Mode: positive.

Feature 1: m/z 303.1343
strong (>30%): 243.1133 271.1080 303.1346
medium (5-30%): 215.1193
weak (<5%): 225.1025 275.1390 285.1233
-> The ion is C16H19N2O4+. Estimated probability 0.99. tR 188 s.
Peaks: 303.1346 precursor; 271.1080 C15H15N2O3+ (loss of CH4O); 243.1133 C14H15N2O2+ (loss of C2H4O2)

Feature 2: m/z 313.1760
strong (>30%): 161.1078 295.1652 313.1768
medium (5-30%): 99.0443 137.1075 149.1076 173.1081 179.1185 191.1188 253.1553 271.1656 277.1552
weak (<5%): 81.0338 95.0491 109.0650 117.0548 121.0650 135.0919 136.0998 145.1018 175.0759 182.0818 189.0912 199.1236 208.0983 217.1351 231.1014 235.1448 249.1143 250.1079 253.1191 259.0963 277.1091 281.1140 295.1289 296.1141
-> C15H25N2O5+; most likely C15H24N2O5 as [M+H]+. No structure assigned. Estimated probability 0.90. tR 189 s.
Peaks: 313.1768 precursor; 295.1652 C15H23N2O4+ (loss of H2O); 277.1552 C15H21N2O3+ (loss of 2 H2O); 271.1656 C13H23N2O4+ (loss of C2H2O); 253.1553 C13H21N2O3+ (loss of C2H4O2); 253.1191 C12H17N2O4+ (loss of C3H8O); 250.1079 C13H16NO4+ (loss of C2H9NO); 235.1448 C13H19N2O2+ (loss of C2H6O3); 231.1014 C14H15O3+ (loss of CH10N2O2); 199.1236 C13H15N2+ (loss of C2H10O5); 191.1188 C11H15N2O+ (loss of C4H10O4); 189.0912 C12H13O2+ (loss of C3H12N2O3); 182.0818 C9H12NO3+ (loss of C6H13NO2); 179.1185 C10H15N2O+ (loss of C5H10O4); 161.1078 C10H13N2+ (loss of C5H12O5); 149.1076 C9H13N2+ (loss of C6H12O5); 145.1018 C11H13+ (loss of C4H12N2O5); 137.1075 C8H13N2+ (loss of C7H12O5); 136.0998 C8H12N2+•; 135.0919 C8H11N2+ (loss of C7H14O5); 121.0650 C8H9O+ (loss of C7H16N2O4); 117.0548 C5H9O3+ (loss of C10H16N2O2); 109.0650 C7H9O+; 99.0443 C5H7O2+; 95.0491 C6H7O+; 81.0338 C5H5O+

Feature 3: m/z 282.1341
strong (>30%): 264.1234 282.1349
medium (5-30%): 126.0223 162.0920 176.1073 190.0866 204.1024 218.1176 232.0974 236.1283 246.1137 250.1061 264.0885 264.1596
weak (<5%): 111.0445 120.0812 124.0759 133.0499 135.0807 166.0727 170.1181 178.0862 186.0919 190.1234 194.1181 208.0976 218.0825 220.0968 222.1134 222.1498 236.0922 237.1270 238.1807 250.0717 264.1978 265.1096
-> C14H20NO5+; most likely C14H19NO5 as [M+H]+. No structure assigned. Estimated probability 0.93. tR 193 s.
Peaks: 282.1349 precursor; 264.1234 C14H18NO4+ (loss of H2O); 246.1137 C14H16NO3+ (loss of 2 H2O); 236.1283 C13H18NO3+ (loss of CH2O2); 232.0974 C13H14NO3+ (loss of CH6O2); 218.1176 C13H16NO2+ (loss of CH2O2 + H2O); 204.1024 C12H14NO2+ (loss of C2H6O3); 190.0866 C11H12NO2+ (loss of C3H8O3); 176.1073 C11H14NO+ (loss of C3H6O4); 162.0920 C10H12NO+ (loss of C4H8O4)

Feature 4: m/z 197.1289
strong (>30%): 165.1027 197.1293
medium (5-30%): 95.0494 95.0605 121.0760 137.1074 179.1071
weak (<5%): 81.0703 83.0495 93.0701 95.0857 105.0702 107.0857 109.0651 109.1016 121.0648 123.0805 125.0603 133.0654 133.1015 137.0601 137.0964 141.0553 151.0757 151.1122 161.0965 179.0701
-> The ion is C10H17N2O2+. Estimated probability 1.00. tR 195 s.
Peaks: 197.1293 precursor; 165.1027 C9H13N2O+ (loss of CH4O); 151.0757 C9H11O2+ (loss of CH6N2); 137.1074 C8H13N2+ (loss of C2H4O2); 137.0601 C8H9O2+ (loss of C2H8N2); 121.0760 C7H9N2+ (loss of C3H8O2); 95.0605 C5H7N2+ (loss of C5H10O2); 95.0494 C6H7O+ (loss of C4H10N2O)

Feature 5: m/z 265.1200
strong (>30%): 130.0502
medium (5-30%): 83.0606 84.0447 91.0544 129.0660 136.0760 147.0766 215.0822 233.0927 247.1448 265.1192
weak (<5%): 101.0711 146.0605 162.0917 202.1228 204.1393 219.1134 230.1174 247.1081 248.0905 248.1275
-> Formula C13H16N2O4, ion [M+H]+. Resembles Phenylacetylglutamine (N=C(O)CCC(N=C(O)Cc1ccccc1)C(=O)O) but not peak for peak; possibly an isomer. Class: Organic acids and derivatives / Carboxylic acids and derivatives. tR 202 s.
Peaks: 265.1192 precursor; 247.1081 C13H15N2O3+ (loss of H2O); 219.1134 C12H15N2O2+ (loss of CH2O2); 147.0766 C5H11N2O3+ (loss of C8H6O); 136.0760 C8H10NO+ (loss of C5H7NO3); 130.0502 C5H8NO3+ (loss of C8H9NO); 129.0660 C5H9N2O2+ (loss of C8H8O2); 101.0711 C4H9N2O+ (loss of C9H8O3); 91.0544 C7H7+ (loss of C6H10N2O4); 84.0447 C4H6NO+ (loss of C9H11NO3); 83.0606 C4H7N2+ (loss of C9H10O4)

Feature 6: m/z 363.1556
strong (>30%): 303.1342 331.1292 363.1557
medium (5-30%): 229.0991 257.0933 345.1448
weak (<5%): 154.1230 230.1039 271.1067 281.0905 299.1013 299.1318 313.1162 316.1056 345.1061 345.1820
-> C18H23N2O6+; most likely C18H22N2O6 as [M+H]+. No structure assigned. Estimated probability 0.97. tR 204 s.
Peaks: 363.1557 precursor; 345.1448 C18H21N2O5+ (loss of H2O); 331.1292 C17H19N2O5+ (loss of CH4O); 303.1342 C16H19N2O4+ (loss of C2H4O2); 257.0933 C14H13N2O3+ (loss of C4H10O3)

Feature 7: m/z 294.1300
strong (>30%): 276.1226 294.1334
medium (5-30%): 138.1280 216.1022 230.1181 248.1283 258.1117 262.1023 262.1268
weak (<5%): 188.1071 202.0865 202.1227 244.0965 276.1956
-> Not annotated. tR 209 s.

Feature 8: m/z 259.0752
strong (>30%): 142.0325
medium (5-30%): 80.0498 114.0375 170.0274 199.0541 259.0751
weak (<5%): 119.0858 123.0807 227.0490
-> C10H15N2O4S+; most likely C10H14N2O4S as [M+H]+. No structure assigned. Class: Carboxylic acids and derivatives. Estimated probability 0.97. tR 210 s.
Peaks: 259.0751 precursor; 227.0490 C9H11N2O3S+ (loss of CH4O); 199.0541 C8H11N2O2S+ (loss of C2H4O2); 170.0274 C7H8NO2S+ (loss of C3H7NO2); 142.0325 C6H8NOS+ (loss of C4H7NO3); 114.0375 C5H8NS+ (loss of C5H7NO4); 80.0498 C5H6N+ (loss of C5H9NO4S)

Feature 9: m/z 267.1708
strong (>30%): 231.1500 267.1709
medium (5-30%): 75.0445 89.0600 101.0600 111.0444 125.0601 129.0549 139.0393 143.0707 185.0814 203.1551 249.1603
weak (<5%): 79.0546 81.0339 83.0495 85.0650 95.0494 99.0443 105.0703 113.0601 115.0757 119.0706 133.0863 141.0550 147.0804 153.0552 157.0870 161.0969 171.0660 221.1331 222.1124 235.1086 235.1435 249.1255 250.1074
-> The ion is C14H23N2O3+. Estimated probability 0.97. tR 217 s.
Peaks: 267.1709 precursor; 249.1603 C14H21N2O2+ (loss of H2O); 231.1500 C14H19N2O+ (loss of 2 H2O); 222.1124 C12H16NO3+ (loss of C2H7N); 203.1551 C13H19N2+ (loss of CH2O2 + H2O); 161.0969 C11H13O+ (loss of C3H10N2O2); 153.0552 C8H9O3+ (loss of C6H14N2); 147.0804 C10H11O+ (loss of C4H12N2O2); 143.0707 C7H11O3+ (loss of C7H12N2); 141.0550 C7H9O3+ (loss of C7H14N2); 139.0393 C7H7O3+ (loss of C7H16N2); 129.0549 C6H9O3+ (loss of C8H14N2); 125.0601 C7H9O2+ (loss of C7H14N2O); 119.0706 C5H11O3+ (loss of C9H12N2); 115.0757 C6H11O2+ (loss of C8H12N2O); 113.0601 C6H9O2+ (loss of C8H14N2O); 111.0444 C6H7O2+ (loss of C8H16N2O); 105.0703 C8H9+ (loss of C6H14N2O3); 101.0600 C5H9O2+ (loss of C9H14N2O); 99.0443 C5H7O2+ (loss of C9H16N2O); 95.0494 C6H7O+ (loss of C8H16N2O2); 85.0650 C5H9O+ (loss of C9H14N2O2); 83.0495 C5H7O+ (loss of C9H16N2O2); 81.0339 C5H5O+ (loss of C9H18N2O2); 79.0546 C6H7+ (loss of C8H16N2O3); 75.0445 C3H7O2+ (loss of C11H16N2O)

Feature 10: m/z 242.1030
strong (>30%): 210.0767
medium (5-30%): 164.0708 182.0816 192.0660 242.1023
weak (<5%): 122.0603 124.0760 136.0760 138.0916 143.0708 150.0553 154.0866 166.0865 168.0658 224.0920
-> C11H16NO5+; most likely C11H15NO5 as [M+H]+. No structure assigned. Estimated probability 0.89. tR 227 s.
Peaks: 242.1023 precursor; 210.0767 C10H12NO4+ (loss of CH4O); 192.0660 C10H10NO3+ (loss of CH6O2); 182.0816 C9H12NO3+ (loss of C2H4O2); 164.0708 C9H10NO2+ (loss of C2H6O3); 136.0760 C8H10NO+ (loss of C3H6O4)

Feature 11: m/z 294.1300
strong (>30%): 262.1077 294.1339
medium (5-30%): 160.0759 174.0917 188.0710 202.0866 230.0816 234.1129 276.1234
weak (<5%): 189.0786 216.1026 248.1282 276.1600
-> No annotation. tR 231 s.

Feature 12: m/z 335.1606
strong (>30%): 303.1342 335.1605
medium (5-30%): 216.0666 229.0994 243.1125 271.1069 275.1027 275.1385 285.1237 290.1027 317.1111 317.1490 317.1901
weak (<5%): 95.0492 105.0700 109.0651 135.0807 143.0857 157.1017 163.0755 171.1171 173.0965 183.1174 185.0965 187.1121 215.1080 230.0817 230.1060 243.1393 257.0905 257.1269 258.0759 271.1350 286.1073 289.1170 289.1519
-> The ion is C17H23N2O5+. Estimated probability 0.90. tR 232 s.
Peaks: 335.1605 precursor; 303.1342 C16H19N2O4+ (loss of CH4O); 290.1027 C15H16NO5+ (loss of C2H7N); 285.1237 C16H17N2O3+ (loss of CH6O2); 275.1027 C14H15N2O4+ (loss of C3H8O); 243.1125 C14H15N2O2+ (loss of C3H8O3); 230.0817 C13H12NO3+ (loss of C4H11NO2); 216.0666 C12H10NO3+ (loss of C5H13NO2)

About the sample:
Source given for the study: environmental samples
Mass spectrometer: Q Exactive
Material: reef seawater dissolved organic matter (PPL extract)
Setting: coral reef, Moorea
Extract: solid-phase extraction (PPL)
Dataset: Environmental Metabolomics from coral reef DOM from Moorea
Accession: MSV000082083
